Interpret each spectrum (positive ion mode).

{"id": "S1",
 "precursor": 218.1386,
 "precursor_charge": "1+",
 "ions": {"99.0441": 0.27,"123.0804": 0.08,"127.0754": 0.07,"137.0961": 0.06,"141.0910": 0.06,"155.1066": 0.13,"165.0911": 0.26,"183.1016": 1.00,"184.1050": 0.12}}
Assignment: Level 3: related to the [M+NH4]+ ion of 2-((1S)-1-Hydroxypentyl)-4-methoxy-2,3-dihydropyran-6-one, CCCCC(O)C1CC(OC)=CC(=O)O1, with -CH2 (-14.0157 Da). Formula C10H16O4, [M+NH4]+. The link is tentative. Eluted at 1.6 min.
Assigned peaks: 183.1016 = C10H15O3+ loss of H2O + NH3; 165.0911 = C10H13O2+ loss of 2 H2O + NH3; 155.1066 = C9H15O2+ loss of CH5NO2; 141.0910 = C8H13O2+ loss of C2H7NO2; 137.0961 = C9H13O+ loss of CH7NO3; 127.0754 = C7H11O2+ loss of C3H9NO2; 123.0804 = C8H11O+ loss of C2H9NO3; 99.0441 = C5H7O2+

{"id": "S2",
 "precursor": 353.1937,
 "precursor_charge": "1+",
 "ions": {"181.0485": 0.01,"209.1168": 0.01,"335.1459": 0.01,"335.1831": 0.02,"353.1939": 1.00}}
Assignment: Ion formula C17H30NaO6+; adduct and structure open. Eluted at 1.9 min.
Assigned peaks: 353.1939 = C17H30NaO6+ precursor; 335.1831 = C17H28NaO5+ loss of H2O; 209.1168 = C12H17O3+

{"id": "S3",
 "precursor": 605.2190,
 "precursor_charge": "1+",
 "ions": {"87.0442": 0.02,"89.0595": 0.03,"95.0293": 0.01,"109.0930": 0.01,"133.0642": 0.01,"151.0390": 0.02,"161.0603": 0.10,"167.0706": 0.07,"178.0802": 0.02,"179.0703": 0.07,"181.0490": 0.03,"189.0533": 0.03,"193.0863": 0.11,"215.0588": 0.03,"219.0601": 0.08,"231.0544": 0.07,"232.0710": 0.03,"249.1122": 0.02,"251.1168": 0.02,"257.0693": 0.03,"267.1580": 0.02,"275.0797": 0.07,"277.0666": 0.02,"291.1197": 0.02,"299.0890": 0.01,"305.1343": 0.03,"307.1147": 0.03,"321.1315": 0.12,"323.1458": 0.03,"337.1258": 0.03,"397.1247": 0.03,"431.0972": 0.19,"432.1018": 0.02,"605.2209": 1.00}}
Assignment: C28H38NaO13+; most likely C28H38O13 as [M+Na]+. No structure assigned. Eluted at 2.0 min.
Assigned peaks: 605.2209 = C28H38NaO13+ precursor; 431.0972 = C19H20NaO10+; 397.1247 = C20H22NaO7+; 337.1258 = C15H22NaO7+; 323.1458 = C15H24NaO6+; 321.1315 = C15H22NaO6+; 307.1147 = C14H20NaO6+; 299.0890 = C15H16NaO5+; 291.1197 = C14H20NaO5+; 249.1122 = C14H17O4+; 232.0710 = C11H13NaO4+•; 193.0863 = C11H13O3+; 189.0533 = C9H10NaO3+; 181.0490 = C9H9O4+; 179.0703 = C10H11O3+; 167.0706 = C9H11O3+; 161.0603 = C10H9O2+; 151.0390 = C8H7O3+; 133.0642 = C9H9O+; 89.0595 = C4H9O2+; 87.0442 = C4H7O2+
Ranked candidates for C28H38O13 [M+Na]+: Lyoniresinol 9'-glucoside, COc1cc(C2c3c(cc(OC)c(O)c3OC)CC(CO)C2COC2OC(CO)C(O)C(O)C2O)cc(OC)c1O (0.25); COc1cc(C2c3c(cc(OC)c(O)c3OC)CC(CO)C2C2(OC)OC(CO)C(O)C(O)C2O)cc(OC)c1O (0.09); Lyoniresinol 9-glucoside, COc1cc(C2c3c(cc(OC)c(O)c3OC)CC(COC3OC(CO)C(O)C(O)C3O)C2CO)cc(OC)c1O (0.04); none of these (0.62)

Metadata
Species: Homo sapiens
Instrument: Q Exactive
Sample: time: day 1; material: arm skin swab; extract: ethanol-water (9:1); method: C18 reverse phase, positive ESI, Q Exactive
Tags: SEED, untargeted metabolomics, fecal
MassIVE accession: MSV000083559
